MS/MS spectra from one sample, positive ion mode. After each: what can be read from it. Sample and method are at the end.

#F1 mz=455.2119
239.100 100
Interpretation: The ion is C18H32N4NaO8+. Likely class: Carboxylic acids and derivatives. Confidence 0.99. Collision energy 30.
Assigned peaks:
- m/z 239.100 C9H16N2NaO4+

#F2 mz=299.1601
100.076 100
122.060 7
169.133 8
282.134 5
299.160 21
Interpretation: Ion formula probably C14H23N2O5+. Confidence 0.54. Collision energy 25.
Assigned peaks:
- m/z 100.076 C5H10NO+
- m/z 122.060 C7H8NO+
- m/z 169.133 C9H17N2O+
- m/z 282.134 C14H20NO5+ (loss of NH3)
- m/z 299.160 C14H23N2O5+ precursor

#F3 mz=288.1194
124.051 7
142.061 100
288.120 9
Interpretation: Ion C11H18N3O6+, likely [M+H]+ of C11H17N3O6; structure open. Confidence 0.97. Collision energy 15.
Assigned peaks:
- m/z 124.051 C5H6N3O+
- m/z 142.061 C5H8N3O2+
- m/z 288.120 C11H18N3O6+ precursor

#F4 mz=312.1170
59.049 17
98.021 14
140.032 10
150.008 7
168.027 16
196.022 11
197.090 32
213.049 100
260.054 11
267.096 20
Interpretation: Ion C11H19N3NaO6+, likely [M+Na]+ of C11H19N3O6; structure open. Confidence 0.96. Collision energy 40.
Assigned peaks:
- m/z 59.049 C3H7O+
- m/z 98.021 C2H5NNaO2+
- m/z 140.032 C4H7NNaO3+
- m/z 168.027 C5H7NNaO4+
- m/z 196.022 C6H7NNaO5+
- m/z 197.090 C7H14N2NaO3+
- m/z 213.049 C6H10N2NaO5+ (loss of C5H9NO)
- m/z 267.096 C10H16N2NaO5+ (loss of CH3NO)

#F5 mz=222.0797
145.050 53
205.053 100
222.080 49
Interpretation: The ion is C8H16NO4S+. Confidence 0.95. Collision energy 10.
Assigned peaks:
- m/z 145.050 C6H9O4+ (loss of C2H7NS)
- m/z 205.053 C8H13O4S+ (loss of NH3)
- m/z 222.080 C8H16NO4S+ precursor

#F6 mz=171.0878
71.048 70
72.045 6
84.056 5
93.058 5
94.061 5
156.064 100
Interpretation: The ion is C6H11N4O2+. Likely class: Diazines. Confidence 1.00. Collision energy 50.
Assigned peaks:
- m/z 72.045 C3H6NO+ (loss of C3H5N3O)
- m/z 84.056 C3H6N3+ (loss of C3H5NO2)
- m/z 156.064 C5H8N4O2+•

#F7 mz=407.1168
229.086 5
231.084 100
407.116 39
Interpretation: Ion C14H24NaO12+, likely [M+Na]+ of C14H24O12; structure open. Confidence 0.95. Collision energy 25.
Chance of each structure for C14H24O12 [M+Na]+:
- CCOC1OC(CO)C(O)C(O)C1OC1OC(C(=O)O)C(O)C(O)C1O (in silico) 0.08
- CCOC1OC(CO)C(O)C(OC2OC(C(=O)O)C(O)C(O)C2O)C1O (in silico) 0.04
- something else 0.88
Assigned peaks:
- m/z 231.084 C8H16NaO6+
- m/z 407.116 C14H24NaO12+ precursor

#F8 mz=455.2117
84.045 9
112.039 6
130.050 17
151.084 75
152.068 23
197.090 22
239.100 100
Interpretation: The ion is C18H32N4NaO8+. Confidence 0.99. Collision energy 50.
Assigned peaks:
- m/z 84.045 C4H6NO+
- m/z 112.039 C5H6NO2+
- m/z 130.050 C5H8NO3+
- m/z 151.084 C6H12N2NaO+
- m/z 152.068 C6H11NNaO2+
- m/z 197.090 C7H14N2NaO3+
- m/z 239.100 C9H16N2NaO4+

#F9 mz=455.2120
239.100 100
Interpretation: The ion is C18H32N4NaO8+. Likely class: Carboxylic acids and derivatives. Confidence 0.99. Collision energy 25.
Assigned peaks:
- m/z 239.100 C9H16N2NaO4+

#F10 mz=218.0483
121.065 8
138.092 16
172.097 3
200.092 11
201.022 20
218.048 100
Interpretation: Ion C8H12NO4S+, likely [M+H]+ of C8H11NO4S; structure open. Likely class: Organic sulfuric acids and derivatives. Confidence 0.98. Collision energy 10.
Chance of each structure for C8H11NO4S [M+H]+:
- Tyramine O-sulfate, NCCc1ccc(OS(=O)(=O)O)cc1 0.16
- m-tyramine sulfate, NCCc1cccc(OS(=O)(=O)O)c1 0.11
- something else 0.73
Assigned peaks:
- m/z 121.065 C8H9O+ (loss of H3NO3S)
- m/z 138.092 C8H12NO+ (loss of SO3)
- m/z 201.022 C8H9O4S+ (loss of NH3)
- m/z 218.048 C8H12NO4S+ precursor

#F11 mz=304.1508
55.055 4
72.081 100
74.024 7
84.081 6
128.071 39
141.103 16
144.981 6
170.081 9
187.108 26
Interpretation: Ion C12H22N3O6+, likely [M+H]+ of C12H21N3O6; structure open. Confidence 1.00. Collision energy 40.
Assigned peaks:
- m/z 55.055 C4H7+
- m/z 72.081 C4H10N+
- m/z 74.024 C2H4NO2+
- m/z 84.081 C5H10N+
- m/z 128.071 C6H10NO2+
- m/z 141.103 C7H13N2O+
- m/z 170.081 C8H12NO3+
- m/z 187.108 C8H15N2O3+

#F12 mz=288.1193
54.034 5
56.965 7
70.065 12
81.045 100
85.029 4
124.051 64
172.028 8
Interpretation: Ion C11H18N3O6+, likely [M+H]+ of C11H17N3O6; structure open. Likely class: Pyrimidine nucleosides. Confidence 1.00. Collision energy 60.
Assigned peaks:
- m/z 54.034 C3H4N+
- m/z 70.065 C4H8N+
- m/z 81.045 C4H5N2+
- m/z 85.029 C4H5O2+
- m/z 124.051 C5H6N3O+

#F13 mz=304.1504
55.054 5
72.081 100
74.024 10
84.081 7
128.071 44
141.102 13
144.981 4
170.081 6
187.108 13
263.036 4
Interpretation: Ion C12H22N3O6+, likely [M+H]+ of C12H21N3O6; structure open. Confidence 1.00. Collision energy 50.
Assigned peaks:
- m/z 55.054 C4H7+
- m/z 72.081 C4H10N+
- m/z 74.024 C2H4NO2+
- m/z 84.081 C5H10N+
- m/z 128.071 C6H10NO2+
- m/z 141.102 C7H13N2O+
- m/z 170.081 C8H12NO3+
- m/z 187.108 C8H15N2O3+

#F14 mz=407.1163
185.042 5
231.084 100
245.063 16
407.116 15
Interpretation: Ion C14H24NaO12+, likely [M+Na]+ of C14H24O12; structure open. Confidence 0.96. Collision energy 30.
Chance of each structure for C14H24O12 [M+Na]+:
- CCOC1OC(CO)C(O)C(O)C1OC1OC(C(=O)O)C(O)C(O)C1O (in silico) 0.08
- CCOC1OC(CO)C(O)C(OC2OC(C(=O)O)C(O)C(O)C2O)C1O (in silico) 0.04
- something else 0.88
Assigned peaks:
- m/z 185.042 C6H10NaO5+
- m/z 231.084 C8H16NaO6+
- m/z 245.063 C8H14NaO7+
- m/z 407.116 C14H24NaO12+ precursor

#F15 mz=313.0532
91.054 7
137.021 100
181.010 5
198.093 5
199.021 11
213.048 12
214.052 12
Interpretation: Ion C11H14NaO9+, likely [M+Na]+ of C11H14O9; structure open. Confidence 0.99. Collision energy 30.
Assigned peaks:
- m/z 91.054 C7H7+
- m/z 137.021 C5H6NaO3+
- m/z 181.010 C6H6NaO5+
- m/z 199.021 C6H8NaO6+

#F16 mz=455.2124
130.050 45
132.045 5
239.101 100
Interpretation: The ion is C18H32N4NaO8+. Likely class: Carboxylic acids and derivatives. Confidence 0.99. Collision energy 25.
Assigned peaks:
- m/z 130.050 C5H8NO3+
- m/z 132.045 C8H6NO+
- m/z 239.101 C9H16N2NaO4+

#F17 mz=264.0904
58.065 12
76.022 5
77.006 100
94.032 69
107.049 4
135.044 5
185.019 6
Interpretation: Ion formula probably C10H18NO5S+. Confidence 0.70. Collision energy 25.
Assigned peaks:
- m/z 58.065 C3H8N+
- m/z 76.022 C2H6NS+
- m/z 77.006 C2H5OS+
- m/z 94.032 C2H8NOS+
- m/z 107.049 C7H7O+
- m/z 135.044 C8H7O2+

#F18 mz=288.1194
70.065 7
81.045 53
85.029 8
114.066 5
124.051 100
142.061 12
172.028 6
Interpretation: Ion C11H18N3O6+, likely [M+H]+ of C11H17N3O6; structure open. Likely class: Pyrimidine nucleosides. Confidence 1.00. Collision energy 50.
Assigned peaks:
- m/z 70.065 C4H8N+
- m/z 81.045 C4H5N2+
- m/z 85.029 C4H5O2+
- m/z 114.066 C4H8N3O+
- m/z 124.051 C5H6N3O+
- m/z 142.061 C5H8N3O2+

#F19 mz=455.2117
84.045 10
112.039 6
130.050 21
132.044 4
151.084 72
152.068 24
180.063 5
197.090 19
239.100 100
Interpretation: The ion is C18H32N4NaO8+. Likely class: Carboxylic acids and derivatives. Confidence 0.99. Collision energy 50.
Assigned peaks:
- m/z 84.045 C4H6NO+
- m/z 112.039 C5H6NO2+
- m/z 130.050 C5H8NO3+
- m/z 132.044 C8H6NO+
- m/z 151.084 C6H12N2NaO+
- m/z 152.068 C6H11NNaO2+
- m/z 180.063 C7H11NNaO3+
- m/z 197.090 C7H14N2NaO3+
- m/z 239.100 C9H16N2NaO4+

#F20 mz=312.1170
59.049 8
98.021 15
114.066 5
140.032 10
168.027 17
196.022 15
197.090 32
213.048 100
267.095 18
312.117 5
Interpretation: Ion C11H19N3NaO6+, likely [M+Na]+ of C11H19N3O6; structure open. Confidence 0.98. Collision energy 40.
Assigned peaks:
- m/z 59.049 C3H7O+
- m/z 98.021 C2H5NNaO2+
- m/z 114.066 C4H8N3O+
- m/z 140.032 C4H7NNaO3+
- m/z 168.027 C5H7NNaO4+
- m/z 196.022 C6H7NNaO5+
- m/z 197.090 C7H14N2NaO3+
- m/z 213.048 C6H10N2NaO5+ (loss of C5H9NO)
- m/z 267.095 C10H16N2NaO5+ (loss of CH3NO)
- m/z 312.117 C11H19N3NaO6+ precursor

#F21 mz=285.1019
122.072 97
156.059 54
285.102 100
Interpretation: Ion C11H17N4O3S+, likely [M+H]+ of C11H16N4O3S; structure open. Likely class: Carboxylic acids and derivatives. Confidence 0.97. Collision energy 20.
Chance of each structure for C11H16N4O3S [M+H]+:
- CC(=O)NC(CSCc1cnc(C)nc1N)C(=O)O (in silico) 0.23
- something else 0.77
Assigned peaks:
- m/z 122.072 C6H8N3+
- m/z 156.059 C6H10N3S+
- m/z 285.102 C11H17N4O3S+ precursor

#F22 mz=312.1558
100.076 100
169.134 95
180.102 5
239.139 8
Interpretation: The ion is C14H22N3O5+. Confidence 0.92. Collision energy 40.
Assigned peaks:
- m/z 100.076 C5H10NO+
- m/z 169.134 C9H17N2O+
- m/z 180.102 C10H14NO2+
- m/z 239.139 C12H19N2O3+ (loss of C2H3NO2)

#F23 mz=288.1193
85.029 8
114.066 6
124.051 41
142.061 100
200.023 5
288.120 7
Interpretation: Ion C11H18N3O6+, likely [M+H]+ of C11H17N3O6; structure open. Confidence 0.97. Collision energy 25.
Assigned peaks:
- m/z 85.029 C4H5O2+
- m/z 114.066 C4H8N3O+
- m/z 124.051 C5H6N3O+
- m/z 142.061 C5H8N3O2+
- m/z 288.120 C11H18N3O6+ precursor

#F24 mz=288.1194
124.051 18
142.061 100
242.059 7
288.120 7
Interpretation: Ion C11H18N3O6+, likely [M+H]+ of C11H17N3O6; structure open. Confidence 0.98. Collision energy 20.
Assigned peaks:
- m/z 124.051 C5H6N3O+
- m/z 142.061 C5H8N3O2+
- m/z 288.120 C11H18N3O6+ precursor

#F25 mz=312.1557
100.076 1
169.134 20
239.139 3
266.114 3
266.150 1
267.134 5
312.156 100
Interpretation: The ion is C14H22N3O5+. Confidence 0.92. Collision energy 10.
Assigned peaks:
- m/z 100.076 C5H10NO+
- m/z 169.134 C9H17N2O+
- m/z 239.139 C12H19N2O3+ (loss of C2H3NO2)
- m/z 266.114 C12H16N3O4+ (loss of C2H6O)
- m/z 266.150 C13H20N3O3+ (loss of CH2O2)
- m/z 267.134 C13H19N2O4+ (loss of CH3NO)
- m/z 312.156 C14H22N3O5+ precursor

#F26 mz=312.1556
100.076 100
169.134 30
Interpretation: The ion is C14H22N3O5+. Confidence 0.92. Collision energy 50.
Assigned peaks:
- m/z 100.076 C5H10NO+
- m/z 169.134 C9H17N2O+

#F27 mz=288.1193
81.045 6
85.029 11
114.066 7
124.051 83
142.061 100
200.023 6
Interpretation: Ion C11H18N3O6+, likely [M+H]+ of C11H17N3O6; structure open. Confidence 0.95. Collision energy 30.
Assigned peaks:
- m/z 81.045 C4H5N2+
- m/z 85.029 C4H5O2+
- m/z 114.066 C4H8N3O+
- m/z 124.051 C5H6N3O+
- m/z 142.061 C5H8N3O2+

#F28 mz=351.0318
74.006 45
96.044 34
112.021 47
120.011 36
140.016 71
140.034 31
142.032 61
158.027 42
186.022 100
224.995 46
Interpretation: The ion is C11H15N2O7S2+. This ion alone may not settle the call. Confidence 0.93. Collision energy 50.
Assigned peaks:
- m/z 74.006 C2H4NS+
- m/z 96.044 C5H6NO+
- m/z 112.021 C5H6NS+
- m/z 120.011 C3H6NO2S+
- m/z 140.016 C6H6NOS+
- m/z 140.034 C6H6NO3+
- m/z 142.032 C6H8NOS+
- m/z 158.027 C6H8NO2S+
- m/z 186.022 C7H8NO3S+

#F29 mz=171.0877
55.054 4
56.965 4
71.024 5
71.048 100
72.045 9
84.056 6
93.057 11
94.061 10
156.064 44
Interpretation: The ion is C6H11N4O2+. Likely class: Diazines. Confidence 1.00. Collision energy 60.
Assigned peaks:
- m/z 55.054 C4H7+
- m/z 71.024 C2H3N2O+
- m/z 72.045 C3H6NO+ (loss of C3H5N3O)
- m/z 84.056 C3H6N3+ (loss of C3H5NO2)
- m/z 156.064 C5H8N4O2+•

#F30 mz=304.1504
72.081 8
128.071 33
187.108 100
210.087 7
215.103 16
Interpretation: Ion C12H22N3O6+, likely [M+H]+ of C12H21N3O6; structure open. Confidence 0.99. Collision energy 20.
Chance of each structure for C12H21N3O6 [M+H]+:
- Asp-Val-Ala, CC(NC(=O)C(NC(=O)C(N)CC(=O)O)C(C)C)C(=O)O 0.10
- something else 0.90
Assigned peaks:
- m/z 72.081 C4H10N+
- m/z 128.071 C6H10NO2+
- m/z 187.108 C8H15N2O3+
- m/z 210.087 C9H12N3O3+ (loss of C3H10O3)
- m/z 215.103 C9H15N2O4+ (loss of C3H7NO2)

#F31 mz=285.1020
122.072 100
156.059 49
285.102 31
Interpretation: Ion C11H17N4O3S+, likely [M+H]+ of C11H16N4O3S; structure open. Confidence 0.97. Collision energy 25.
Chance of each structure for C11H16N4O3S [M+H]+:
- CC(=O)NC(CSCc1cnc(C)nc1N)C(=O)O (in silico) 0.23
- something else 0.77
Assigned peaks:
- m/z 122.072 C6H8N3+
- m/z 156.059 C6H10N3S+
- m/z 285.102 C11H17N4O3S+ precursor

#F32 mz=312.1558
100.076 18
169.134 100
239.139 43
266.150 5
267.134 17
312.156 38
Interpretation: The ion is C14H22N3O5+. Confidence 0.92. Collision energy 20.
Assigned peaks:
- m/z 100.076 C5H10NO+
- m/z 169.134 C9H17N2O+
- m/z 239.139 C12H19N2O3+ (loss of C2H3NO2)
- m/z 266.150 C13H20N3O3+ (loss of CH2O2)
- m/z 267.134 C13H19N2O4+ (loss of CH3NO)
- m/z 312.156 C14H22N3O5+ precursor

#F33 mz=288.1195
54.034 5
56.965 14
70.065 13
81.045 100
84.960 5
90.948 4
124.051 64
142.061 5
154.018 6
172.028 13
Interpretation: Ion C11H18N3O6+, likely [M+H]+ of C11H17N3O6; structure open. Likely class: Pyrimidine nucleosides. Confidence 1.00. Collision energy 60.
Assigned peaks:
- m/z 54.034 C3H4N+
- m/z 70.065 C4H8N+
- m/z 81.045 C4H5N2+
- m/z 124.051 C5H6N3O+
- m/z 142.061 C5H8N3O2+

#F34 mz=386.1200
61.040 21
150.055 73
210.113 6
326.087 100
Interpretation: Level 4: C15H19N3O9 | [M+H]+. Collision energy 25.
Assigned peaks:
- m/z 150.055 C8H8NO2+
- m/z 210.113 C11H16NO3+
- m/z 326.087 C14H16NO8+ (loss of CH4N2O)

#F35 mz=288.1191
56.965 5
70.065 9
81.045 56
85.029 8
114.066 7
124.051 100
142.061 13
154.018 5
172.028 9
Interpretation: Ion C11H18N3O6+, likely [M+H]+ of C11H17N3O6; structure open. Likely class: Pyrimidine nucleosides. Confidence 1.00. Collision energy 50.
Assigned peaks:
- m/z 70.065 C4H8N+
- m/z 81.045 C4H5N2+
- m/z 85.029 C4H5O2+
- m/z 114.066 C4H8N3O+
- m/z 124.051 C5H6N3O+
- m/z 142.061 C5H8N3O2+

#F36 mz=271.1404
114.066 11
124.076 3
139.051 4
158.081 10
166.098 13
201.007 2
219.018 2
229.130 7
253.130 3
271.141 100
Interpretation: Ion C11H19N4O4+, likely [M+H]+ of C11H18N4O4; structure open. Confidence 0.98. Collision energy 20.
Assigned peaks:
- m/z 114.066 C4H8N3O+
- m/z 124.076 C7H10NO+
- m/z 139.051 C6H7N2O2+
- m/z 158.081 C7H12NO3+
- m/z 166.098 C8H12N3O+
- m/z 229.130 C9H17N4O3+ (loss of C2H2O)
- m/z 253.130 C11H17N4O3+ (loss of H2O)
- m/z 271.141 C11H19N4O4+ precursor

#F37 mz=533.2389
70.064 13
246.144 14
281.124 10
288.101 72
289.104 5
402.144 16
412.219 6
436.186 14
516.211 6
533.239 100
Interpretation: Ion C21H37N6O8S+, likely [M+H]+ of C21H36N6O8S; structure open. Confidence 0.97. Collision energy 20.
Assigned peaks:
- m/z 70.064 C4H8N+
- m/z 402.144 C15H24N5O6S+
- m/z 412.219 C18H30N5O6+
- m/z 436.186 C16H30N5O7S+ (loss of C5H7NO)
- m/z 533.239 C21H37N6O8S+ precursor

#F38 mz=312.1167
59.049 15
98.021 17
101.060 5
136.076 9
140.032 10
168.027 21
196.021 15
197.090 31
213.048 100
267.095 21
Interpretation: Ion C11H19N3NaO6+, likely [M+Na]+ of C11H19N3O6; structure open. Confidence 0.99. Collision energy 40.
Assigned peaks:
- m/z 59.049 C3H7O+
- m/z 98.021 C2H5NNaO2+
- m/z 101.060 C5H9O2+
- m/z 136.076 C8H10NO+
- m/z 140.032 C4H7NNaO3+
- m/z 168.027 C5H7NNaO4+
- m/z 196.021 C6H7NNaO5+
- m/z 197.090 C7H14N2NaO3+
- m/z 213.048 C6H10N2NaO5+ (loss of C5H9NO)
- m/z 267.095 C10H16N2NaO5+ (loss of CH3NO)

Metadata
Organism listed for the study: Homo sapiens
Data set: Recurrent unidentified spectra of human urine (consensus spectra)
